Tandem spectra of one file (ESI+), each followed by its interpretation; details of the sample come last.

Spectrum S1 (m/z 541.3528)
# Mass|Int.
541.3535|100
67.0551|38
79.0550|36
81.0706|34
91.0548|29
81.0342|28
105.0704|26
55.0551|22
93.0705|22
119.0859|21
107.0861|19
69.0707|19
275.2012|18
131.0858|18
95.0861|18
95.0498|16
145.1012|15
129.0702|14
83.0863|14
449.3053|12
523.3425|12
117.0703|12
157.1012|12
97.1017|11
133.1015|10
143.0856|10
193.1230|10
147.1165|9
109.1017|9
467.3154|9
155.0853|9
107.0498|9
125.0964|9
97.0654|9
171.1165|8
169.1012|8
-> Composition C33H49O6+; not identified further. Confidence 0.97. Collision energy 27.5.
Fragment ions: 55.0551 C4H7+; 67.0551 C5H7+; 69.0707 C5H9+; 79.0550 C6H7+; 81.0342 C5H5O+; 81.0706 C6H9+; 83.0863 C6H11+; 91.0548 C7H7+; 93.0705 C7H9+; 95.0498 C6H7O+; 95.0861 C7H11+; 97.0654 C6H9O+; 97.1017 C7H13+; 105.0704 C8H9+; 107.0498 C7H7O+; 107.0861 C8H11+; 109.1017 C8H13+; 117.0703 C9H9+; 119.0859 C9H11+; 125.0964 C8H13O+; 129.0702 C10H9+; 131.0858 C10H11+; 133.1015 C10H13+; 143.0856 C11H11+; 145.1012 C11H13+; 147.1165 C11H15+; 155.0853 C12H11+; 157.1012 C12H13+; 169.1012 C13H13+; 171.1165 C13H15+; 193.1230 C12H17O2+; 275.2012 C18H27O2+; 449.3053 C30H41O3+; 467.3154 C30H43O4+; 523.3425 C33H47O5+; 541.3535 C33H49O6+ precursor

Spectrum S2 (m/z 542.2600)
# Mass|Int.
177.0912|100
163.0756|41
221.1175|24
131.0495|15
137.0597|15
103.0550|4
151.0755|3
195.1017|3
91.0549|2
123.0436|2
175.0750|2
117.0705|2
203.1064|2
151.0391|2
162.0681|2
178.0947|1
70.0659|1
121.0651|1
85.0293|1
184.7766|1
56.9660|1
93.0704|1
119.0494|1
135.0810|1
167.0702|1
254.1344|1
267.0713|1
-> C26H40NO11+; most likely C26H36O11 as [M+NH4]+. No structure assigned. Confidence 0.97. Collision energy 27.5.
Fragment ions: 103.0550 C8H7+; 131.0495 C9H7O+; 137.0597 C8H9O2+; 163.0756 C10H11O2+; 177.0912 C11H13O2+; 221.1175 C13H17O3+

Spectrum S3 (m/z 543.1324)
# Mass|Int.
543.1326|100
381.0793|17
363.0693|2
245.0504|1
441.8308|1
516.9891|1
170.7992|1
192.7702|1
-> C21H28NaO15+; most likely C21H28O15 as [M+Na]+. No structure assigned. Confidence 0.92. Collision energy 27.5.
Fragment ions: 245.0504 C6H13O10+; 363.0693 C15H16NaO9+; 381.0793 C15H18NaO10+; 543.1326 C21H28NaO15+ precursor

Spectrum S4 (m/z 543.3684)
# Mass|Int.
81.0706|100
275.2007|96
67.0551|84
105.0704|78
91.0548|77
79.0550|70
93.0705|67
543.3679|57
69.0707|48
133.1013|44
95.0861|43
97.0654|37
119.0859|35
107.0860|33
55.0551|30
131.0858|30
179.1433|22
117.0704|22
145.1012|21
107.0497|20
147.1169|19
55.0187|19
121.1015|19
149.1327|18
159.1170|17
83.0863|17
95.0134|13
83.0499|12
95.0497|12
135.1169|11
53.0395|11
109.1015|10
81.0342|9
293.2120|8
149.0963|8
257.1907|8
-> Composition C33H51O6+; not identified further. Confidence 0.95. Collision energy 27.5.
Fragment ions: 53.0395 C4H5+; 55.0187 C3H3O+; 55.0551 C4H7+; 67.0551 C5H7+; 69.0707 C5H9+; 79.0550 C6H7+; 81.0342 C5H5O+; 81.0706 C6H9+; 83.0499 C5H7O+; 83.0863 C6H11+; 91.0548 C7H7+; 93.0705 C7H9+; 95.0134 C5H3O2+; 95.0497 C6H7O+; 95.0861 C7H11+; 97.0654 C6H9O+; 105.0704 C8H9+; 107.0497 C7H7O+; 107.0860 C8H11+; 109.1015 C8H13+; 117.0704 C9H9+; 119.0859 C9H11+; 121.1015 C9H13+; 131.0858 C10H11+; 133.1013 C10H13+; 135.1169 C10H15+; 145.1012 C11H13+; 147.1169 C11H15+; 149.0963 C10H13O+; 149.1327 C11H17+; 159.1170 C12H15+; 179.1433 C12H19O+; 257.1907 C18H25O+; 275.2007 C18H27O2+; 293.2120 C18H29O3+; 543.3679 C33H51O6+ precursor

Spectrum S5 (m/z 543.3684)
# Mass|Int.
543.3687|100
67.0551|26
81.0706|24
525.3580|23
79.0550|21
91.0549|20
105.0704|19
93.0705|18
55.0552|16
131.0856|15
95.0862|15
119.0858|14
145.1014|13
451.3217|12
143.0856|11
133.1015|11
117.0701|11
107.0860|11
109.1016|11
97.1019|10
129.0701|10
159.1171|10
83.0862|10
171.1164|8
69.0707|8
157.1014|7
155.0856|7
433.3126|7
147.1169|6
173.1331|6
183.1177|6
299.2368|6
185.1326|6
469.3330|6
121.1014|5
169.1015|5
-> Composition C33H51O6+; not identified further. Confidence 0.98. Collision energy 27.5.
Fragment ions: 55.0552 C4H7+; 67.0551 C5H7+; 69.0707 C5H9+; 79.0550 C6H7+; 81.0706 C6H9+; 83.0862 C6H11+; 91.0549 C7H7+; 93.0705 C7H9+; 95.0862 C7H11+; 97.1019 C7H13+; 105.0704 C8H9+; 107.0860 C8H11+; 109.1016 C8H13+; 117.0701 C9H9+; 119.0858 C9H11+; 121.1014 C9H13+; 129.0701 C10H9+; 131.0856 C10H11+; 133.1015 C10H13+; 143.0856 C11H11+; 145.1014 C11H13+; 147.1169 C11H15+; 155.0856 C12H11+; 157.1014 C12H13+; 159.1171 C12H15+; 169.1015 C13H13+; 171.1164 C13H15+; 173.1331 C13H17+; 183.1177 C14H15+; 185.1326 C14H17+; 299.2368 C21H31O+; 451.3217 C30H43O3+; 469.3330 C30H45O4+; 525.3580 C33H49O5+; 543.3687 C33H51O6+ precursor

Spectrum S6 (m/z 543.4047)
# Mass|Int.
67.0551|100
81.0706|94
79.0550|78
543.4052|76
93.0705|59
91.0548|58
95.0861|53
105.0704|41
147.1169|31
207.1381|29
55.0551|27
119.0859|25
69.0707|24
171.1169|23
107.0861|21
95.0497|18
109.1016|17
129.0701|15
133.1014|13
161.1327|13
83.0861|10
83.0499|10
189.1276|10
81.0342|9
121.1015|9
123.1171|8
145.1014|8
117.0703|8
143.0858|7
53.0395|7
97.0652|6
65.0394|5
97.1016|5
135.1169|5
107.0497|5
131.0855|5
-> Composition C34H55O5+; not identified further. Confidence 0.93. Collision energy 27.5.
Fragment ions: 53.0395 C4H5+; 55.0551 C4H7+; 65.0394 C5H5+; 67.0551 C5H7+; 69.0707 C5H9+; 79.0550 C6H7+; 81.0342 C5H5O+; 81.0706 C6H9+; 83.0499 C5H7O+; 83.0861 C6H11+; 91.0548 C7H7+; 93.0705 C7H9+; 95.0497 C6H7O+; 95.0861 C7H11+; 97.0652 C6H9O+; 97.1016 C7H13+; 105.0704 C8H9+; 107.0497 C7H7O+; 107.0861 C8H11+; 109.1016 C8H13+; 117.0703 C9H9+; 119.0859 C9H11+; 121.1015 C9H13+; 123.1171 C9H15+; 129.0701 C10H9+; 131.0855 C10H11+; 133.1014 C10H13+; 135.1169 C10H15+; 143.0858 C11H11+; 145.1014 C11H13+; 147.1169 C11H15+; 161.1327 C12H17+; 171.1169 C13H15+; 189.1276 C13H17O+; 207.1381 C13H19O2+; 543.4052 C34H55O5+ precursor

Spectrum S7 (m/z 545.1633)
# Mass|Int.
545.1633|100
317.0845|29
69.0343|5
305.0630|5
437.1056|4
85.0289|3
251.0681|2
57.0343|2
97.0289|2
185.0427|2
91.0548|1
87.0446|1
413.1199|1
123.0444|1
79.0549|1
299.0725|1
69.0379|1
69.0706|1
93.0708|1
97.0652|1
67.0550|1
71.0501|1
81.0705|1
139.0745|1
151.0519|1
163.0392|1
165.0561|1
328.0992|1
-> C25H30NaO12+; most likely C25H30O12 as [M+Na]+. No structure assigned. Confidence 0.91. Collision energy 27.5.
Fragment ions: 57.0343 C3H5O+; 69.0343 C4H5O+; 85.0289 C4H5O2+; 87.0446 C4H7O2+; 91.0548 C7H7+; 97.0289 C5H5O2+; 185.0427 C6H10NaO5+; 251.0681 C14H12NaO3+; 305.0630 C13H14NaO7+; 317.0845 C11H18NaO9+; 413.1199 C20H22NaO8+; 437.1056 C18H22NaO11+; 545.1633 C25H30NaO12+ precursor

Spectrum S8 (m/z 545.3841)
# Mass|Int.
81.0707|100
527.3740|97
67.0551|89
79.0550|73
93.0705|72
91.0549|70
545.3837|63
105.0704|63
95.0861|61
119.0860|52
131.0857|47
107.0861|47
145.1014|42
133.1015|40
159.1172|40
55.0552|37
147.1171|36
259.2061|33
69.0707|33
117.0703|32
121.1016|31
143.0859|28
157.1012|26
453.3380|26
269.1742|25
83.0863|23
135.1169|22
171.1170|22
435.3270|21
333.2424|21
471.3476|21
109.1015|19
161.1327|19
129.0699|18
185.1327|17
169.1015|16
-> Composition C33H53O6+; not identified further. Confidence 0.94. Collision energy 27.5.
Fragment ions: 55.0552 C4H7+; 67.0551 C5H7+; 69.0707 C5H9+; 79.0550 C6H7+; 81.0707 C6H9+; 83.0863 C6H11+; 91.0549 C7H7+; 93.0705 C7H9+; 95.0861 C7H11+; 105.0704 C8H9+; 107.0861 C8H11+; 109.1015 C8H13+; 117.0703 C9H9+; 119.0860 C9H11+; 121.1016 C9H13+; 129.0699 C10H9+; 131.0857 C10H11+; 133.1015 C10H13+; 135.1169 C10H15+; 143.0859 C11H11+; 145.1014 C11H13+; 147.1171 C11H15+; 157.1012 C12H13+; 159.1172 C12H15+; 161.1327 C12H17+; 169.1015 C13H13+; 171.1170 C13H15+; 185.1327 C14H17+; 259.2061 C18H27O+; 269.1742 C15H25O4+; 333.2424 C21H33O3+; 435.3270 C30H43O2+; 453.3380 C30H45O3+; 471.3476 C30H47O4+; 527.3740 C33H51O5+; 545.3837 C33H53O6+ precursor

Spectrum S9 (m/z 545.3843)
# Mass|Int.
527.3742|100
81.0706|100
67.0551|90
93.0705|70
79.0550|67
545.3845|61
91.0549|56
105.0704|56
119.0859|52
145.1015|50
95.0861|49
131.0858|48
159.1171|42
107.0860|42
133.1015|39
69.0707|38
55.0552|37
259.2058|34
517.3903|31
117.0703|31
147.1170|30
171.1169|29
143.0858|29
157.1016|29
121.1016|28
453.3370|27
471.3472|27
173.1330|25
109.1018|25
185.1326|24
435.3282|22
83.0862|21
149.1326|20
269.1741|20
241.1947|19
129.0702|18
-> Composition C33H53O6+; not identified further. Confidence 0.94. Collision energy 27.5.
Fragment ions: 55.0552 C4H7+; 67.0551 C5H7+; 69.0707 C5H9+; 79.0550 C6H7+; 81.0706 C6H9+; 83.0862 C6H11+; 91.0549 C7H7+; 93.0705 C7H9+; 95.0861 C7H11+; 105.0704 C8H9+; 107.0860 C8H11+; 109.1018 C8H13+; 117.0703 C9H9+; 119.0859 C9H11+; 121.1016 C9H13+; 129.0702 C10H9+; 131.0858 C10H11+; 133.1015 C10H13+; 143.0858 C11H11+; 145.1015 C11H13+; 147.1170 C11H15+; 149.1326 C11H17+; 157.1016 C12H13+; 159.1171 C12H15+; 171.1169 C13H15+; 173.1330 C13H17+; 185.1326 C14H17+; 241.1947 C18H25+; 259.2058 C18H27O+; 269.1741 C15H25O4+; 453.3370 C30H45O3+; 471.3472 C30H47O4+; 517.3903 C32H53O5+; 527.3742 C33H51O5+; 545.3845 C33H53O6+ precursor

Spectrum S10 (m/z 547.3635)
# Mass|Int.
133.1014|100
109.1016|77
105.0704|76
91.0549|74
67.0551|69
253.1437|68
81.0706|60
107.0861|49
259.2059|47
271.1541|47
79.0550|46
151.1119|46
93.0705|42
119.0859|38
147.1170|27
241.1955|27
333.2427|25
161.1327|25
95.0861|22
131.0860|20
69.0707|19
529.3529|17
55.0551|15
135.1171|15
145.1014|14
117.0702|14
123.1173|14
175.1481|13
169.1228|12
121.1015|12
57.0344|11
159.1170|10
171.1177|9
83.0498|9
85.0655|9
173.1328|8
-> The ion is best explained as C32H51O7+. Collision energy 27.5.
Fragment ions: 55.0551 C4H7+; 57.0344 C3H5O+; 67.0551 C5H7+; 69.0707 C5H9+; 79.0550 C6H7+; 81.0706 C6H9+; 83.0498 C5H7O+; 85.0655 C5H9O+; 91.0549 C7H7+; 93.0705 C7H9+; 95.0861 C7H11+; 105.0704 C8H9+; 107.0861 C8H11+; 109.1016 C8H13+; 117.0702 C9H9+; 119.0859 C9H11+; 121.1015 C9H13+; 123.1173 C9H15+; 131.0860 C10H11+; 133.1014 C10H13+; 135.1171 C10H15+; 145.1014 C11H13+; 147.1170 C11H15+; 151.1119 C10H15O+; 159.1170 C12H15+; 161.1327 C12H17+; 169.1228 C10H17O2+; 171.1177 C13H15+; 173.1328 C13H17+; 175.1481 C13H19+; 241.1955 C18H25+; 253.1437 C14H21O4+; 259.2059 C18H27O+; 271.1541 C14H23O5+; 333.2427 C21H33O3+; 529.3529 C32H49O6+

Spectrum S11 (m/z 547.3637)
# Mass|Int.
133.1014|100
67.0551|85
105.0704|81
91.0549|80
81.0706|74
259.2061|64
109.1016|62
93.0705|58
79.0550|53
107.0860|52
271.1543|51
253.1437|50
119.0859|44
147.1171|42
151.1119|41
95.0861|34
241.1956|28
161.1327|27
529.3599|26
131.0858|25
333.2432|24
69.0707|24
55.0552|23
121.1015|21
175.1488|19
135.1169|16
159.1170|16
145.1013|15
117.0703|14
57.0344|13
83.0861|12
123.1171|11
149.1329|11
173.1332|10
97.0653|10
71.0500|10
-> Composition C32H51O7+; not identified further. Confidence 0.96. Collision energy 27.5.
Fragment ions: 55.0552 C4H7+; 57.0344 C3H5O+; 67.0551 C5H7+; 69.0707 C5H9+; 71.0500 C4H7O+; 79.0550 C6H7+; 81.0706 C6H9+; 83.0861 C6H11+; 91.0549 C7H7+; 93.0705 C7H9+; 95.0861 C7H11+; 97.0653 C6H9O+; 105.0704 C8H9+; 107.0860 C8H11+; 109.1016 C8H13+; 117.0703 C9H9+; 119.0859 C9H11+; 121.1015 C9H13+; 123.1171 C9H15+; 131.0858 C10H11+; 133.1014 C10H13+; 135.1169 C10H15+; 145.1013 C11H13+; 147.1171 C11H15+; 149.1329 C11H17+; 151.1119 C10H15O+; 159.1170 C12H15+; 161.1327 C12H17+; 173.1332 C13H17+; 175.1488 C13H19+; 241.1956 C18H25+; 253.1437 C14H21O4+; 259.2061 C18H27O+; 271.1543 C14H23O5+; 333.2432 C21H33O3+

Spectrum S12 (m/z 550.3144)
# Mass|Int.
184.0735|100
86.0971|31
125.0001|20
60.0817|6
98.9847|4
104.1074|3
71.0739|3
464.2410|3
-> Composition C26H49NO9P+; not identified further. Likely class: Glycerophospholipids. Confidence 0.93. Collision energy 27.5.
Fragment ions: 60.0817 C3H10N+; 86.0971 C5H12N+; 125.0001 C2H6O4P+; 184.0735 C5H15NO4P+

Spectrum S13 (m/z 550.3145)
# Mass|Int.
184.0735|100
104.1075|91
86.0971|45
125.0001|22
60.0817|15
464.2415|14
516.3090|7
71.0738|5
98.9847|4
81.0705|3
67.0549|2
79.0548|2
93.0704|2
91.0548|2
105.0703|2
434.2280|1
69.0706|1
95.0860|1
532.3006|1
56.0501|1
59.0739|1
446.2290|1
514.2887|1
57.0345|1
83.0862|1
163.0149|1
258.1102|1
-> Composition C26H49NO9P+; not identified further. Likely class: Glycerophospholipids. Confidence 0.93. Collision energy 27.5.
Fragment ions: 60.0817 C3H10N+; 86.0971 C5H12N+; 104.1075 C5H14NO+; 125.0001 C2H6O4P+; 184.0735 C5H15NO4P+; 464.2415 C21H39NO8P+

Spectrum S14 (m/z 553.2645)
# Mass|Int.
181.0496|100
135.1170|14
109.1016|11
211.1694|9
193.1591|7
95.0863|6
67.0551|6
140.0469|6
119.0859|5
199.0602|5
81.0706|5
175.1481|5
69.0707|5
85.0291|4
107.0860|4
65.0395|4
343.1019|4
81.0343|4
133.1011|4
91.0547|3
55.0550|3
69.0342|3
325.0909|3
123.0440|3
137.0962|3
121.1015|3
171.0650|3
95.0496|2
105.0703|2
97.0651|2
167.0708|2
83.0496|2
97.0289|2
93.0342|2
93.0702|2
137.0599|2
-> Level 3: related to the [M+H]+ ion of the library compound, CC1=CC(=O)CC(C)(C)C1CCC(C)OC1OC(COC(=O)c2cc(O)c(O)c(O)c2)C(O)C(O)C1O, with +C2H4 (+28.0313 Da). Formula C28H40O11, [M+H]+. Treat the relationship as a lead only. Collision energy 27.5.
Fragment ions: 55.0550 C4H7+; 67.0551 C5H7+; 69.0342 C4H5O+; 69.0707 C5H9+; 81.0343 C5H5O+; 81.0706 C6H9+; 83.0496 C5H7O+; 85.0291 C4H5O2+; 91.0547 C7H7+; 93.0702 C7H9+; 95.0496 C6H7O+; 95.0863 C7H11+; 97.0289 C5H5O2+; 97.0651 C6H9O+; 105.0703 C8H9+; 107.0860 C8H11+; 109.1016 C8H13+; 119.0859 C9H11+; 121.1015 C9H13+; 133.1011 C10H13+; 135.1170 C10H15+; 137.0599 C8H9O2+; 137.0962 C9H13O+; 171.0650 C8H11O4+; 175.1481 C13H19+; 181.0496 C9H9O4+; 193.1591 C13H21O+; 199.0602 C9H11O5+

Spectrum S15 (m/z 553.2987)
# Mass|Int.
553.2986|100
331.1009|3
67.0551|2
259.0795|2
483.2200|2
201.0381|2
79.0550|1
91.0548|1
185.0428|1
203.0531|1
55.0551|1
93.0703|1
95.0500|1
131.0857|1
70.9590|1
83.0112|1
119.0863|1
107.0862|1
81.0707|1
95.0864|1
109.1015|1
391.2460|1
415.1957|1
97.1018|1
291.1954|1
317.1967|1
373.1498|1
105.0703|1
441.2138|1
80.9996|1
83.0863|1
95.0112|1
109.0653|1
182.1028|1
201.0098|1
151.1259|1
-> C27H46NaO10+; most likely C27H46O10 as [M+Na]+. No structure assigned. Confidence 0.95. Collision energy 27.5.
Fragment ions: 55.0551 C4H7+; 67.0551 C5H7+; 79.0550 C6H7+; 81.0707 C6H9+; 83.0112 C2H4NaO2+; 83.0863 C6H11+; 91.0548 C7H7+; 93.0703 C7H9+; 95.0112 C3H4NaO2+; 95.0500 C6H7O+; 95.0864 C7H11+; 97.1018 C7H13+; 105.0703 C8H9+; 107.0862 C8H11+; 109.0653 C7H9O+; 109.1015 C8H13+; 119.0863 C9H11+; 131.0857 C10H11+; 185.0428 C6H10NaO5+; 201.0381 C6H10NaO6+; 203.0531 C6H12NaO6+; 259.0795 C9H16NaO7+; 291.1954 C18H27O3+; 317.1967 C16H29O6+; 331.1009 C12H20NaO9+; 373.1498 C17H25O9+; 391.2460 C21H36NaO5+; 441.2138 C22H33O9+; 483.2200 C22H36NaO10+; 553.2986 C27H46NaO10+ precursor

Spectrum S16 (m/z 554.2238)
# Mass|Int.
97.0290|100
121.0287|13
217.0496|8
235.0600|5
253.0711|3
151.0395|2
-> Tentative composition C26H36NO12+. Confidence 0.84. Collision energy 27.5.
Fragment ions: 97.0290 C5H5O2+; 121.0287 C7H5O2+; 217.0496 C12H9O4+; 235.0600 C12H11O5+
Possible structures for C26H32O12 [M+NH4]+ (probability): O=C(OCC1(O)COC(OC2C(OCCc3ccccc3)OC(CO)C(O)C2O)C1O)c1ccc(O)cc1: 0.42; not listed: 0.58

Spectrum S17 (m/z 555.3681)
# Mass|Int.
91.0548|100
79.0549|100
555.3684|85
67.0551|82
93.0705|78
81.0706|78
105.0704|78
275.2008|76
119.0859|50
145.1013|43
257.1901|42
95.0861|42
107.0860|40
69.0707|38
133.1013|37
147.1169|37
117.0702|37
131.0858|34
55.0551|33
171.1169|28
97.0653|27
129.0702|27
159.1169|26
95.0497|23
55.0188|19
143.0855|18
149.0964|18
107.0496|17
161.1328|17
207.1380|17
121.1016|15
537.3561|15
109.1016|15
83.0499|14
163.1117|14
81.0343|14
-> Composition C34H51O6+; not identified further. Confidence 0.98. Collision energy 27.5.
Fragment ions: 55.0188 C3H3O+; 55.0551 C4H7+; 67.0551 C5H7+; 69.0707 C5H9+; 79.0549 C6H7+; 81.0343 C5H5O+; 81.0706 C6H9+; 83.0499 C5H7O+; 91.0548 C7H7+; 93.0705 C7H9+; 95.0497 C6H7O+; 95.0861 C7H11+; 97.0653 C6H9O+; 105.0704 C8H9+; 107.0496 C7H7O+; 107.0860 C8H11+; 109.1016 C8H13+; 117.0702 C9H9+; 119.0859 C9H11+; 121.1016 C9H13+; 129.0702 C10H9+; 131.0858 C10H11+; 133.1013 C10H13+; 143.0855 C11H11+; 145.1013 C11H13+; 147.1169 C11H15+; 149.0964 C10H13O+; 159.1169 C12H15+; 161.1328 C12H17+; 163.1117 C11H15O+; 171.1169 C13H15+; 207.1380 C13H19O2+; 257.1901 C18H25O+; 275.2008 C18H27O2+; 555.3684 C34H51O6+ precursor

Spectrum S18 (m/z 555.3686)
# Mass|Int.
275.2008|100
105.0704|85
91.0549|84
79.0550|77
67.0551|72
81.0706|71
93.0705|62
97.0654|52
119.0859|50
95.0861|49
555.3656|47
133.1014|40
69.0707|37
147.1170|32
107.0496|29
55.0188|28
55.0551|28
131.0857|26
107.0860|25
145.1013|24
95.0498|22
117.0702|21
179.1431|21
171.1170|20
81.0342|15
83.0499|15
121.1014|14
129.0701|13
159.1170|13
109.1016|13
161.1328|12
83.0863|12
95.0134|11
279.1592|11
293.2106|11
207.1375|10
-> Composition C34H51O6+; not identified further. Confidence 0.98. Collision energy 27.5.
Fragment ions: 55.0188 C3H3O+; 55.0551 C4H7+; 67.0551 C5H7+; 69.0707 C5H9+; 79.0550 C6H7+; 81.0342 C5H5O+; 81.0706 C6H9+; 83.0499 C5H7O+; 83.0863 C6H11+; 91.0549 C7H7+; 93.0705 C7H9+; 95.0134 C5H3O2+; 95.0498 C6H7O+; 95.0861 C7H11+; 97.0654 C6H9O+; 105.0704 C8H9+; 107.0496 C7H7O+; 107.0860 C8H11+; 109.1016 C8H13+; 117.0702 C9H9+; 119.0859 C9H11+; 121.1014 C9H13+; 129.0701 C10H9+; 131.0857 C10H11+; 133.1014 C10H13+; 145.1013 C11H13+; 147.1170 C11H15+; 159.1170 C12H15+; 161.1328 C12H17+; 171.1170 C13H15+; 179.1431 C12H19O+; 207.1375 C13H19O2+; 275.2008 C18H27O2+; 279.1592 C16H23O4+; 293.2106 C18H29O3+; 555.3656 C34H51O6+ precursor

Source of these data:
Species named by the depositors: Saraca dives
MS platform: Q Exactive
Study: Reference metabolome of Saraca dives, several tissues, redundant spectra removed
